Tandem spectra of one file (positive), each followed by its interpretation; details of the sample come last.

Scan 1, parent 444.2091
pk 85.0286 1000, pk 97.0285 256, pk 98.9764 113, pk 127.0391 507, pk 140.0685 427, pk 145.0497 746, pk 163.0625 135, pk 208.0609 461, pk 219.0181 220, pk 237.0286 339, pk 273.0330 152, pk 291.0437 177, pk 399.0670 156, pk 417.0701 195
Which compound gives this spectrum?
Ion formula C17H34NO12+; adduct and structure open. (p = 0.99). Elutes at 1.4 min.
Fragment ions: 85.0286: C4H5O2+; 97.0285: C5H5O2+; 127.0391: C6H7O3+; 145.0497: C6H9O4+; 163.0625: C9H9NO2+•; 208.0609: C10H10NO4+

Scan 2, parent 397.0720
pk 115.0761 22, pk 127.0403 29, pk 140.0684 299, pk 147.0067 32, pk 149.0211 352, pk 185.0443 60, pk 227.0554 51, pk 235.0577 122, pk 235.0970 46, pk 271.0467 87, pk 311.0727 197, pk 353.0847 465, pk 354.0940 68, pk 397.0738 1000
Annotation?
C15H18NaO11+; most likely C15H18O11 as [M+Na]+. No structure assigned. (p = 0.97). Elutes at 1.5 min.
Fragment ions: 115.0761: C6H11O2+; 149.0211: C6H6NaO3+; 185.0443: C8H9O5+; 227.0554: C10H11O6+; 235.0577: C10H12NaO5+; 235.0970: C13H15O4+; 311.0727: C12H16NaO8+; 353.0847: C14H18NaO9+; 397.0738: precursor
Structure candidates for C15H18O11 [M+Na]+, most likely first: Cc1occc(=O)c1OC1OC(COC(=O)CC(=O)O)C(O)C(O)C1O (in silico), p=0.17; Cc1cc(OC2OC(COC(=O)CC(=O)O)C(O)C(O)C2O)cc(=O)o1 (in silico), p=0.03; something else, p=0.80

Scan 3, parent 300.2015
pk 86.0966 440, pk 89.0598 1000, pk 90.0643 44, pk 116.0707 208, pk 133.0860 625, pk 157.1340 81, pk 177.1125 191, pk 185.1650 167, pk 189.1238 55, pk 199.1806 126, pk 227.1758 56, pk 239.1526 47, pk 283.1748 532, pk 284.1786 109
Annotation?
Ion formula C12H30NO7+; adduct and structure open. (p = 1.00). Elutes at 1.6 min.
Fragment ions: 89.0598: C4H9O2+; 133.0860: C6H13O3+; 283.1748: C12H27O7+

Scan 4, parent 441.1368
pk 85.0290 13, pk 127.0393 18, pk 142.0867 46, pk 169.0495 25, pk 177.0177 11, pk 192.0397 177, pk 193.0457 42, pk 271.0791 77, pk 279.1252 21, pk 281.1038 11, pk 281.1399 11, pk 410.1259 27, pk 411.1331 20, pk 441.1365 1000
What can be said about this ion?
C18H26NaO11+; most likely C18H26O11 as [M+Na]+. No structure assigned. (p = 0.96). Elutes at 1.8 min.
Fragment ions: 85.0290: C4H5O2+; 127.0393: C6H7O3+; 169.0495: C8H9O4+; 177.0177: C9H5O4+; 192.0397: C8H9NaO4+•; 271.0791: C10H16NaO7+; 281.1399: C15H21O5+; 441.1365: precursor

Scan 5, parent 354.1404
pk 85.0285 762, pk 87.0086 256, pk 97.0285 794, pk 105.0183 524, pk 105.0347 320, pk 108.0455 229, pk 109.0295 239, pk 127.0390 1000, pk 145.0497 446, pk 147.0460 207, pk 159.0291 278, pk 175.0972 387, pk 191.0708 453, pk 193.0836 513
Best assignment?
C13H24NO10+; most likely C13H20O10 as [M+NH4]+. No structure assigned. (p = 0.91). Elutes at 1.8 min.
Fragment ions: 85.0285: C4H5O2+; 87.0086: C3H3O3+; 97.0285: C5H5O2+; 105.0183: C3H5O4+; 127.0390: C6H7O3+; 145.0497: C6H9O4+; 159.0291: C6H7O5+; 175.0972: C8H15O4+; 191.0708: C11H11O3+

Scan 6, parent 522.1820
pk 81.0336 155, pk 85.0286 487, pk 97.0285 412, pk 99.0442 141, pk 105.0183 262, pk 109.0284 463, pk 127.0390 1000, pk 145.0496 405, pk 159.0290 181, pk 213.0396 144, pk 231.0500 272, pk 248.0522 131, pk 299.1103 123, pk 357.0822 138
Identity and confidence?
C21H32NO14+; most likely C21H28O14 as [M+NH4]+. No structure assigned. (p = 0.95). Elutes at 1.9 min.
Fragment ions: 81.0336: C5H5O+; 85.0286: C4H5O2+; 97.0285: C5H5O2+; 99.0442: C5H7O2+; 105.0183: C3H5O4+; 109.0284: C6H5O2+; 127.0390: C6H7O3+; 145.0496: C6H9O4+; 159.0290: C6H7O5+; 213.0396: C9H9O6+; 231.0500: C9H11O7+; 248.0522: C9H12O8+•; 357.0822: C15H17O10+

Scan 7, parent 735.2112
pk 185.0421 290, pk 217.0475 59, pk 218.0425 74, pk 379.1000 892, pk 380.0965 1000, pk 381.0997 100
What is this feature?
Ion formula C32H40NaO18+; adduct and structure open. (p = 0.93). Elutes at 1.9 min.
Fragment ions: 185.0421: C6H10NaO5+; 217.0475: C10H10NaO4+; 379.1000: C16H20NaO9+; 380.0965: C14H20O12+•

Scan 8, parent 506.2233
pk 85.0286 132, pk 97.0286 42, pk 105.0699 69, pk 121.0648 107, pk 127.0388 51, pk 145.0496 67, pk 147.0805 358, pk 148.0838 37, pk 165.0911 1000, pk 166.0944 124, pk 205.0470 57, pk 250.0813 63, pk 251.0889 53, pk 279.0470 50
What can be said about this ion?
C22H36NO12+; most likely C22H32O12 as [M+NH4]+. No structure assigned. (p = 0.99). Elutes at 2.0 min.
Fragment ions: 85.0286: C4H5O2+; 97.0286: C5H5O2+; 105.0699: C8H9+; 121.0648: C8H9O+; 127.0388: C6H7O3+; 145.0496: C6H9O4+; 147.0805: C10H11O+; 165.0911: C10H13O2+

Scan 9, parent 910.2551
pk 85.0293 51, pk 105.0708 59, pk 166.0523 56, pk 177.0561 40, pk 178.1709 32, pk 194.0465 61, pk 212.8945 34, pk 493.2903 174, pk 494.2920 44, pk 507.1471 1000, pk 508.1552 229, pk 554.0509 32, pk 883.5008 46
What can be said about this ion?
No annotation. Elutes at 2.0 min.

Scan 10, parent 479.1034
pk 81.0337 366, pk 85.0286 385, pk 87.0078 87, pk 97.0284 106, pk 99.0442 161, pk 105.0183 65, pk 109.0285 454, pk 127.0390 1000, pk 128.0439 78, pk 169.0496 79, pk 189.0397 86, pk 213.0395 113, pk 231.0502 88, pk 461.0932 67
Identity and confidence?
Tentative composition C18H23O15+. (p = 0.77). Elutes at 2.2 min.
Fragment ions: 81.0337: C5H5O+; 85.0286: C4H5O2+; 87.0078: C3H3O3+; 97.0284: C5H5O2+; 99.0442: C5H7O2+; 105.0183: C3H5O4+; 109.0285: C6H5O2+; 127.0390: C6H7O3+; 169.0496: C8H9O4+; 189.0397: C7H9O6+; 213.0395: C9H9O6+; 231.0502: C9H11O7+; 461.0932: C18H21O14+

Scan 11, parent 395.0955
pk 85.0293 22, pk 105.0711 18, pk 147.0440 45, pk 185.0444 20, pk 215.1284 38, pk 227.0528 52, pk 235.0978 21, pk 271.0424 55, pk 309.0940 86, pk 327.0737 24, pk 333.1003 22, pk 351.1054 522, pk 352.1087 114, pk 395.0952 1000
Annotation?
C16H20NaO10+; most likely C16H20O10 as [M+Na]+. No structure assigned. (p = 0.91). Elutes at 2.3 min.
Fragment ions: 85.0293: C4H5O2+; 147.0440: C9H7O2+; 227.0528: C8H12NaO6+; 235.0978: C13H15O4+; 271.0424: C9H12NaO8+; 309.0940: C13H18NaO7+; 351.1054: C15H20NaO8+; 395.0952: precursor
Structure candidates for C16H20O10 [M+Na]+, most likely first: COc1ccc(OC2OC(COC(=O)CC(=O)O)C(O)C(O)C2O)cc1 (in silico), p=0.16; something else, p=0.84

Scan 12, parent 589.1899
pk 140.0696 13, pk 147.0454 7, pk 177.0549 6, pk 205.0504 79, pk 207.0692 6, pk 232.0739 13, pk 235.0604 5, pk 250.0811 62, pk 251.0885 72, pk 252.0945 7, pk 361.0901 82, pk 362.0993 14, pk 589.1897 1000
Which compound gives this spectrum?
C27H34NaO13+; most likely C27H34O13 as [M+Na]+. No structure assigned. (p = 0.99). Elutes at 2.5 min.
Fragment ions: 177.0549: C10H9O3+; 205.0504: C11H9O4+; 232.0739: C13H12O4+•; 235.0604: C12H11O5+; 250.0811: C11H15NaO5+•; 251.0885: C11H16NaO5+; 589.1897: precursor
Structure candidates for C27H34O13 [M+Na]+, most likely first: COc1cc(C=CC(=O)OCC2OC(Oc3c(OC)cc(CC(O)CO)cc3OC)C(O)C(O)C2O)ccc1O (in silico), p=0.14; something else, p=0.86

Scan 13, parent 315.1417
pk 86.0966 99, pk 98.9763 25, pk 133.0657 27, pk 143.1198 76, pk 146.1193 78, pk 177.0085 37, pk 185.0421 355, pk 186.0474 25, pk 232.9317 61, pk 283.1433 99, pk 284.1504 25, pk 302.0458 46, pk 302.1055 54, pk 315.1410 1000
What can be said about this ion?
Unknown. Elutes at 2.7 min.

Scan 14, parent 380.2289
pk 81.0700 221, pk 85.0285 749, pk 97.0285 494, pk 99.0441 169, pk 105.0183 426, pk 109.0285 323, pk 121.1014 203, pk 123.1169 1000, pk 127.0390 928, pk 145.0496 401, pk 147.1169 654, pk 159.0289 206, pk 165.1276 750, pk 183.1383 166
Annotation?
C17H34NO8+; most likely C17H30O8 as [M+NH4]+. No structure assigned. This ion alone may not settle the call. (p = 0.91). Elutes at 2.7 min.
Fragment ions: 81.0700: C6H9+; 85.0285: C4H5O2+; 97.0285: C5H5O2+; 99.0441: C5H7O2+; 105.0183: C3H5O4+; 109.0285: C6H5O2+; 121.1014: C9H13+; 123.1169: C9H15+; 127.0390: C6H7O3+; 145.0496: C6H9O4+; 147.1169: C11H15+; 159.0289: C6H7O5+; 165.1276: C11H17O+; 183.1383: C11H19O2+

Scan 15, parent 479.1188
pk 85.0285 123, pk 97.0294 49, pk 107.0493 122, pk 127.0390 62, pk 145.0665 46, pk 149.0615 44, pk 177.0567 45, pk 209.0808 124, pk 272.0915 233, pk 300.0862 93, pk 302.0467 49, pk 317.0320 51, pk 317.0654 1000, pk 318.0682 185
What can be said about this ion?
Ion formula C22H23O12+; adduct and structure open. Likely class: Flavonoids. (p = 1.00). Elutes at 2.8 min.
Fragment ions: 85.0285: C4H5O2+; 97.0294: C5H5O2+; 107.0493: C7H7O+; 127.0390: C6H7O3+; 209.0808: C11H13O4+; 317.0654: C16H13O7+

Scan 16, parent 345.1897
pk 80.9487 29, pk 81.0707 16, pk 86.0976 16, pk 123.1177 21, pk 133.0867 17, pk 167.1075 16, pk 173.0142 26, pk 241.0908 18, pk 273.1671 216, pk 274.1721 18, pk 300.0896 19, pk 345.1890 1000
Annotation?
C15H30NaO7+; most likely C15H30O7 as [M+Na]+. No structure assigned. (p = 0.93). Elutes at 2.9 min.
Fragment ions: 81.0707: C6H9+; 123.1177: C9H15+; 133.0867: C6H13O3+; 167.1075: C10H15O2+; 273.1671: C12H26NaO5+; 345.1890: precursor
Structure candidates for C15H30O7 [M+Na]+, most likely first: CCCCOCCOCCOCCOCCOCCC(=O)O, p=0.49; something else, p=0.51

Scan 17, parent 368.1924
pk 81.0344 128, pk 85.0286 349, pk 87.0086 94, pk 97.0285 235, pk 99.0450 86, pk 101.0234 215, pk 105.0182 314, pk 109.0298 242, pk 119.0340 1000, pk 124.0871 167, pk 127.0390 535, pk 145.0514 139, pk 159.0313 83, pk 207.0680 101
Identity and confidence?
C15H30NO9+; most likely C15H26O9 as [M+NH4]+. No structure assigned. (p = 0.94). Elutes at 3.0 min.
Fragment ions: 81.0344: C5H5O+; 85.0286: C4H5O2+; 87.0086: C3H3O3+; 97.0285: C5H5O2+; 99.0450: C5H7O2+; 101.0234: C4H5O3+; 105.0182: C3H5O4+; 119.0340: C4H7O4+; 127.0390: C6H7O3+

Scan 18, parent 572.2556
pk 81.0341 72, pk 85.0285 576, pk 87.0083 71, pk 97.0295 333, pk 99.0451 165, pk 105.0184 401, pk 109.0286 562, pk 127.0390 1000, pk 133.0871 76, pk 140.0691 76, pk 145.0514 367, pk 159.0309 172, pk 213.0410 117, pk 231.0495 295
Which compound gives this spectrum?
Ion formula C23H42NO15+; adduct and structure open. (p = 0.99). Elutes at 3.1 min.
Fragment ions: 81.0341: C5H5O+; 85.0285: C4H5O2+; 87.0083: C3H3O3+; 105.0184: C3H5O4+; 109.0286: C6H5O2+; 127.0390: C6H7O3+; 159.0309: C9H5NO2+•; 213.0410: C12H7NO3+•; 231.0495: C9H11O7+

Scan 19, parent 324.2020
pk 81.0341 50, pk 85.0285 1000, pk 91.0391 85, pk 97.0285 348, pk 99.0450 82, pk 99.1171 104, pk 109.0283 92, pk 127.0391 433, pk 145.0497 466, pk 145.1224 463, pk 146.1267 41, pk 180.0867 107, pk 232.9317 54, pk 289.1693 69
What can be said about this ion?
C14H30NO7+; most likely C14H26O7 as [M+NH4]+. No structure assigned. (p = 0.99). Elutes at 3.1 min.
Fragment ions: 81.0341: C5H5O+; 85.0285: C4H5O2+; 91.0391: C3H7O3+; 97.0285: C5H5O2+; 99.0450: C5H7O2+; 99.1171: C7H15+; 109.0283: C6H5O2+; 127.0391: C6H7O3+; 145.0497: C6H9O4+; 145.1224: C8H17O2+; 180.0867: C6H14NO5+

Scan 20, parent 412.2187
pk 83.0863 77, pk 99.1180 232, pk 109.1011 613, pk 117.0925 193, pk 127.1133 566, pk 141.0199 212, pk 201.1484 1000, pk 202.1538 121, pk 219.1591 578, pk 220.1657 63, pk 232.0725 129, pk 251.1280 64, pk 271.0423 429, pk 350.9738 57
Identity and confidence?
C17H34NO10+; most likely C17H30O10 as [M+NH4]+. No structure assigned. (p = 0.98). Elutes at 3.2 min.
Fragment ions: 83.0863: C6H11+; 109.1011: C8H13+; 201.1484: C11H21O3+; 219.1591: C11H23O4+; 251.1280: C14H19O4+

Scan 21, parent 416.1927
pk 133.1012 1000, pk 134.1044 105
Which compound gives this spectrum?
C19H30NO9+; most likely C19H26O9 as [M+NH4]+. No structure assigned. (p = 0.97). Elutes at 3.3 min.
Fragment ions: 133.1012: C10H13+
Structure candidates for C19H26O9 [M+NH4]+, most likely first: CC(C)c1ccc(COC2OC(COC(=O)CC(=O)O)C(O)C(O)C2O)cc1 (in silico), p=0.16; something else, p=0.84

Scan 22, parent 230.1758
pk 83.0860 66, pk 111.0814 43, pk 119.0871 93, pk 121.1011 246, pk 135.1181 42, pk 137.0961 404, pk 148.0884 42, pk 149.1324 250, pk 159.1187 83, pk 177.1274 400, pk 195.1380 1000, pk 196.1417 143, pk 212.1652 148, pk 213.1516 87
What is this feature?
C12H24NO3+; most likely C12H20O3 as [M+NH4]+. No structure assigned. (p = 0.95). Elutes at 3.4 min.
Fragment ions: 83.0860: C6H11+; 111.0814: C7H11O+; 121.1011: C9H13+; 137.0961: C9H13O+; 149.1324: C11H17+; 177.1274: C12H17O+; 195.1380: C12H19O2+; 212.1652: C12H22NO2+

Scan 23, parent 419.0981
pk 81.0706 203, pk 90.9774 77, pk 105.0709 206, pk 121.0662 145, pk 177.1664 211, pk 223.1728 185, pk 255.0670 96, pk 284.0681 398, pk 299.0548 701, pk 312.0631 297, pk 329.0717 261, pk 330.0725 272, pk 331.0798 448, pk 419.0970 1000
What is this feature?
Ion formula C20H19O10+; adduct and structure open. (p = 0.95). Elutes at 3.4 min.
Fragment ions: 81.0706: C6H9+; 105.0709: C8H9+; 284.0681: C16H12O5+•; 299.0548: C16H11O6+; 312.0631: C17H12O6+•; 330.0725: C17H14O7+•; 331.0798: C17H15O7+; 419.0970: precursor

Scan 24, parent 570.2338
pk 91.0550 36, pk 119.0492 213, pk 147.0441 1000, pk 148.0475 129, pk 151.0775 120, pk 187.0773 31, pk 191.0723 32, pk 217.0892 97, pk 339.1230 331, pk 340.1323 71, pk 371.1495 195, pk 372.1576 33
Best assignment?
C30H36NO10+; most likely C30H32O10 as [M+NH4]+. No structure assigned. (p = 0.97). Elutes at 3.7 min.
Fragment ions: 119.0492: C8H7O+; 147.0441: C9H7O2+; 339.1230: C20H19O5+; 371.1495: C21H23O6+

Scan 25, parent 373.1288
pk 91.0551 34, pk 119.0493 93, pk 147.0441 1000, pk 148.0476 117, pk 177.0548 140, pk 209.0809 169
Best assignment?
C20H21O7+; most likely C20H20O7 as [M+H]+. No structure assigned. (p = 0.90). Elutes at 3.9 min.
Fragment ions: 119.0493: C8H7O+; 147.0441: C9H7O2+; 177.0548: C10H9O3+; 209.0809: C11H13O4+

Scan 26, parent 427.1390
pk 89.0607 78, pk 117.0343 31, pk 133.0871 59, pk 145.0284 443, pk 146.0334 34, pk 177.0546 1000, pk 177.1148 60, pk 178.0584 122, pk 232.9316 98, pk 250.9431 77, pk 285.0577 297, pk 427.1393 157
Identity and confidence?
Ion formula C23H23O8+; adduct and structure open. This ion alone may not settle the call. (p = 0.98). Elutes at 3.9 min.
Fragment ions: 89.0607: C4H9O2+; 145.0284: C9H5O2+; 177.0546: C10H9O3+; 427.1393: precursor

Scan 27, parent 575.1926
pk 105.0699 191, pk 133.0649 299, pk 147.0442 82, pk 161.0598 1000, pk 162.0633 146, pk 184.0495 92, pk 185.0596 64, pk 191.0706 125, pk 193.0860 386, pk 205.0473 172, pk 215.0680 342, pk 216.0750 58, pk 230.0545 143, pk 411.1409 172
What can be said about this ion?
No confident match or formula. Elutes at 4.3 min.

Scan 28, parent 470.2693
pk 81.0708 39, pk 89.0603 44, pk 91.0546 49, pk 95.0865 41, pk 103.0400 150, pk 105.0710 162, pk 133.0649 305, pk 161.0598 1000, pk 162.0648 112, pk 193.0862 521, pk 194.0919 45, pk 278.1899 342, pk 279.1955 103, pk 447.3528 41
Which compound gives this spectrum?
Not annotated. Elutes at 4.4 min.

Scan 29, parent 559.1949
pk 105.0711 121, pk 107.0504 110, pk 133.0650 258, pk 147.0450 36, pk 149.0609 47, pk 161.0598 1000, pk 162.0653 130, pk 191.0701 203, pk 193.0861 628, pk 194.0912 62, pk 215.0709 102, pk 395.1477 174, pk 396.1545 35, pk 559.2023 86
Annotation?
Unassigned. Elutes at 4.6 min.

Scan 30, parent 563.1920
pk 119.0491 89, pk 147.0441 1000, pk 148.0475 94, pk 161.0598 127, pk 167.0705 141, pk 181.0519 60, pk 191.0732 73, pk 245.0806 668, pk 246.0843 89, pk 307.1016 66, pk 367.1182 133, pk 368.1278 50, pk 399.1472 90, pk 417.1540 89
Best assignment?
Ion formula C31H31O10+; adduct and structure open. (p = 0.95). Elutes at 4.7 min.
Fragment ions: 119.0491: C8H7O+; 147.0441: C9H7O2+; 161.0598: C10H9O2+; 167.0705: C9H11O3+; 245.0806: C14H13O4+; 307.1016: C12H19O9+; 367.1182: C21H19O6+; 417.1540: C22H25O8+
Structure candidates for C31H30O10 [M+H]+, most likely first: COC(=O)C=Cc1cc(OC)c2c(c1)C(COC(=O)C=Cc1ccc(O)cc1)C(c1cc(OC)c(O)c(OC)c1)O2 (in silico), p=0.08; COc1cc(C=C(C=O)C(=Cc2cc(OC)c(O)c(OC)c2)COC(=O)C=Cc2ccc(O)cc2)cc(OC)c1O (in silico), p=0.06; something else, p=0.86

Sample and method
Organism or sample type: Zea mays with Bacillus subtilis
Mass spectrometer: Q-Exactive
Preparation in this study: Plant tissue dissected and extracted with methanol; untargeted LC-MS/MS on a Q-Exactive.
Material: corn plant tissue
Treatment: Bacillus subtilis inoculation
Extract: methanol
Dataset: Corn-Bacillus Interaction V
Tags: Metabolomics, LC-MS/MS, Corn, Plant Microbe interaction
